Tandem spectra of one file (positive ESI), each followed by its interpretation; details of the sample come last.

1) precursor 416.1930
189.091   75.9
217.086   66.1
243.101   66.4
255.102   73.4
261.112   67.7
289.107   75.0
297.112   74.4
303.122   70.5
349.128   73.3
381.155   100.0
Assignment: Unknown. Elutes at 5.8 min.

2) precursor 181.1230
93.070   18.6 = C7H9+ loss of C4H8O2
107.086   12.8 = C8H11+ loss of C3H6O2
119.086   15.2 = C9H11+ loss of C2H6O2
121.065   18.6 = C8H9O+ loss of C3H8O
121.101   87.1 = C9H13+ loss of C2H4O2
123.081   100.0 = C8H11O+ loss of C3H6O
135.117   19.6 = C10H15+ loss of CH2O2
145.101   12.0 = C11H13+ loss of 2 H2O
163.112   63.4 = C11H15O+ loss of H2O
181.122   79.0 = C11H17O2+ precursor
Assignment: The ion is C11H17O2+. (p = 1.00). Elutes at 5.8 min.

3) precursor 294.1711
80.050   21.6 = C5H6N+
95.086   23.6 = C7H11+ loss of C9H13NO4
145.101   11.1 = C11H13+ loss of C5H11NO4
173.096   13.8 = C12H13O+ loss of C4H11NO3
202.123   17.7 = C13H16NO+ loss of C3H8O3
205.122   13.4 = C13H17O2+ loss of C3H7NO2
233.117   13.0 = C14H17O3+ loss of C2H7NO
234.149   17.0 = C14H20NO2+ loss of C2H4O2
262.144   14.5 = C15H20NO3+ loss of CH4O
294.170   100.0 = C16H24NO4+ precursor
Assignment: The ion is C16H24NO4+. (p = 0.99). Elutes at 5.8 min.

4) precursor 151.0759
79.055   5.2 = C6H7+ loss of C3H4O2
93.070   2.5
95.086   8.3 = C7H11+ loss of C2O2
105.070   30.1 = C8H9+ loss of CH2O2
107.086   3.4
123.081   100.0 = C8H11O+ loss of CO
124.084   7.9
133.065   7.3 = C9H9O+ loss of H2O
149.060   2.9
151.075   21.5 = C9H11O2+ precursor
Assignment: The ion is C9H11O2+. (p = 1.00). Elutes at 5.8 min.

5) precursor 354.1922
80.050   8.6 = C5H6N+
88.040   24.5 = C3H6NO2+
95.086   14.6 = C7H11+
202.123   11.3 = C13H16NO+ loss of C5H12O5
203.107   8.6 = C13H15O2+ loss of C5H13NO4
234.149   9.5 = C14H20NO2+ loss of C4H8O4
262.144   13.6 = C15H20NO3+ loss of C3H8O3
294.170   51.9 = C16H24NO4+ loss of C2H4O2
295.173   8.1
354.191   100.0 = C18H28NO6+ precursor
Assignment: Likely formula C18H27NO6 ([M+H]+, ion C18H28NO6+). (p = 0.97). Elutes at 5.8 min.
Candidates for C18H27NO6 [M+H]+, with the chance of each: COC(=O)CC1C(C(C)=CC=CC(C)C(=O)OC)CNC1C(=O)OC (in silico) 0.14; other 0.86

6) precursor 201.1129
81.070   4.7 = C6H9+ loss of C4H8O4
95.086   9.1 = C7H11+ loss of C3H6O4
105.070   13.5 = C8H9+ loss of C2H8O4
123.081   65.0 = C8H11O+ loss of C2H6O3
124.084   4.5
133.065   6.4 = C9H9O+ loss of CH8O3
151.075   100.0 = C9H11O2+ loss of CH6O2
152.079   8.6
169.086   4.1 = C9H13O3+ loss of CH4O
183.102   9.5 = C10H15O3+ loss of H2O
Assignment: The ion is C10H17O4+. (p = 1.00). Elutes at 5.8 min.

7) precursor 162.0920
91.055   7.6 = C7H7+ loss of C3H5NO
105.070   18.8 = C8H9+ loss of C2H3NO
107.086   8.5 = C8H11+ loss of C2HNO
117.070   8.2 = C9H9+ loss of CH3NO
119.086   11.5 = C9H11+ loss of HNCO
133.065   14.2 = C9H9O+ loss of CH3N
133.101   16.3
135.080   15.3 = C9H11O+ loss of HCN
145.065   10.2 = C10H9O+ loss of NH3
162.091   100.0 = C10H12NO+ precursor
Assignment: The ion is C10H12NO+. (p = 0.99). Elutes at 5.9 min.

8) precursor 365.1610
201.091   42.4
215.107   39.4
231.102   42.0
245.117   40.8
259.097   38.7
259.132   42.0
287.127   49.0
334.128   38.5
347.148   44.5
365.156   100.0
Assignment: No confident match or formula. Elutes at 5.9 min.

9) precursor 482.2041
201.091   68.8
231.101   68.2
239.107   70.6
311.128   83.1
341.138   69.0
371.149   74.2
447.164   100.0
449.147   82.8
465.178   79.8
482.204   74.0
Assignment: Not annotated. Elutes at 5.9 min.

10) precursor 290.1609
149.060   21.2 = C9H9O2+ loss of C4H15NO4
167.070   13.9
181.086   17.8 = C10H13O3+ loss of C3H11NO3
209.081   18.4 = C11H13O4+ loss of C2H11NO2
223.097   100.0 = C12H15O4+ loss of CH9NO2
224.100   11.5
229.086   10.3
229.122   9.2
231.102   11.0
255.123   8.7 = C13H19O5+ loss of H2O + NH3
Assignment: Likely formula C13H20O6 ([M+NH4]+, ion C13H24NO6+). (p = 1.00). Elutes at 5.9 min.

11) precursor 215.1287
91.055   11.2 = C7H7+ loss of C4H12O4
107.086   9.2 = C8H11+ loss of C3H8O4
109.102   16.2 = C8H13+ loss of C3H6O4
133.101   78.9 = C10H13+ loss of CH6O4
143.086   9.9 = C11H11+ loss of H8O4
151.112   51.7 = C10H15O+ loss of CH2O2 + H2O
161.096   17.7 = C11H13O+ loss of 3 H2O
179.107   10.8 = C11H15O2+ loss of 2 H2O
197.117   21.9 = C11H17O3+ loss of H2O
215.128   100.0 = C11H19O4+ precursor
Assignment: The ion is C11H19O4+. (p = 1.00). Elutes at 6.0 min.

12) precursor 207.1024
119.086   18.4 = C9H11+ loss of C3H4O3
145.101   16.7 = C11H13+ loss of CH2O3
147.080   25.6 = C10H11O+ loss of C2H4O2
161.096   23.0 = C11H13O+ loss of CH2O2
175.039   19.8
179.107   84.6 = C11H15O2+ loss of CO
193.050   15.6
205.086   31.4
205.123   32.0
207.102   100.0 = C12H15O3+ precursor
Assignment: The ion is C12H15O3+. (p = 1.00). Elutes at 6.0 min.

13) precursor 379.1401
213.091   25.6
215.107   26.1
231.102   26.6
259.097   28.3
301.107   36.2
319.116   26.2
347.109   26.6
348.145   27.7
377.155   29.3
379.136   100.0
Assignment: Not annotated. Elutes at 6.0 min.

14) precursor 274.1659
161.096   31.4 = C11H13O+ loss of C2H11NO4
179.107   100.0 = C11H15O2+ loss of C2H9NO3
207.102   28.4 = C12H15O3+ loss of CH9NO2
213.091   39.3
215.070   23.7
215.107   40.6
223.097   23.3
225.112   44.6 = C12H17O4+ loss of CH7NO
243.123   34.6 = C12H19O5+ loss of CH5N
257.138   24.9 = C13H21O5+ loss of NH3
Assignment: Likely formula C13H20O5 ([M+NH4]+, ion C13H24NO5+). (p = 0.96). Elutes at 6.0 min.

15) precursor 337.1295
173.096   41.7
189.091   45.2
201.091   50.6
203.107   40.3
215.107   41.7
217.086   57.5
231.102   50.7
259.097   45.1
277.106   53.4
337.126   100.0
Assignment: Unassigned. Elutes at 6.0 min.

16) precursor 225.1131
111.044   25.7 = C6H7O2+ loss of C6H10O2
119.086   14.6 = C9H11+ loss of C3H6O4
147.081   13.4 = C10H11O+ loss of C2H6O3
151.112   13.3 = C10H15O+ loss of C2H2O3
161.096   44.2 = C11H13O+ loss of CH2O2 + H2O
165.091   18.7 = C10H13O2+ loss of C2H4O2
179.107   100.0 = C11H15O2+ loss of CH2O2
189.091   29.9 = C12H13O2+ loss of 2 H2O
207.102   43.0 = C12H15O3+ loss of H2O
225.112   21.8 = C12H17O4+ precursor
Assignment: The ion is C12H17O4+. (p = 1.00). Elutes at 6.1 min.

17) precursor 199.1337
97.065   24.6 = C6H9O+ loss of C5H10O2
119.086   50.6 = C9H11+ loss of C2H8O3
121.101   100.0 = C9H13+ loss of C2H6O3
123.081   40.8 = C8H11O+ loss of C3H8O2
135.117   19.2 = C10H15+ loss of CH2O2 + H2O
139.112   25.8 = C9H15O+ loss of C2H4O2
145.101   37.0 = C11H13+ loss of 3 H2O
163.112   56.0 = C11H15O+ loss of 2 H2O
171.081   18.3
181.122   56.5 = C11H17O2+ loss of H2O
Assignment: The ion is C11H19O3+. (p = 1.00). Elutes at 6.1 min.

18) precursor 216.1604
95.086   18.8 = C7H11+ loss of C4H11NO3
97.065   31.6 = C6H9O+ loss of C5H13NO2
101.097   25.6 = C6H13O+ loss of C5H9NO2
121.101   32.4 = C9H13+ loss of C2H9NO3
123.081   20.1 = C8H11O+ loss of C3H11NO2
129.091   100.0 = C7H13O2+ loss of C4H9NO
155.107   41.8 = C9H15O2+ loss of C2H7NO
163.112   24.5 = C11H15O+ loss of 2 H2O + NH3
181.122   56.9 = C11H17O2+ loss of H2O + NH3
199.133   26.8 = C11H19O3+ loss of NH3
Assignment: Likely formula C11H18O3 ([M+NH4]+, ion C11H22NO3+). (p = 0.99). Elutes at 6.1 min.

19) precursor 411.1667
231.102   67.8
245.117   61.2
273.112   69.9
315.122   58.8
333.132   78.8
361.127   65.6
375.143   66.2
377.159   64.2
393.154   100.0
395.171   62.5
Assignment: No confident match or formula. Elutes at 6.1 min.

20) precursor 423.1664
257.118   38.0 = C16H17O3+ loss of C5H10O6
285.111   33.0 = C17H17O4+ loss of C4H10O5
299.127   34.9 = C18H19O4+ loss of C3H8O5
329.139   32.2 = C19H21O5+ loss of C2H6O4
345.133   33.6 = C19H21O6+ loss of C2H6O3
373.127   33.3 = C20H21O7+ loss of CH6O2
389.159   32.4
405.154   39.6 = C21H25O8+ loss of H2O
421.148   35.6
423.163   100.0 = C21H27O9+ precursor
Assignment: The ion is C21H27O9+. (p = 0.94). Elutes at 6.1 min.

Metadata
Listed for the study as a whole: Synechococcus, environmental samples
MS platform: Q Exactive HF-X
Preparation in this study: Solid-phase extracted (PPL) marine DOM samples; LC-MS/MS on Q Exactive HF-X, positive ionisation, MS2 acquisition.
Sample metadata: method: positive mode, MS2, Q Exactive HF-X
Project: DOM Interlab-LCMS 2021 - lab 18
MassIVE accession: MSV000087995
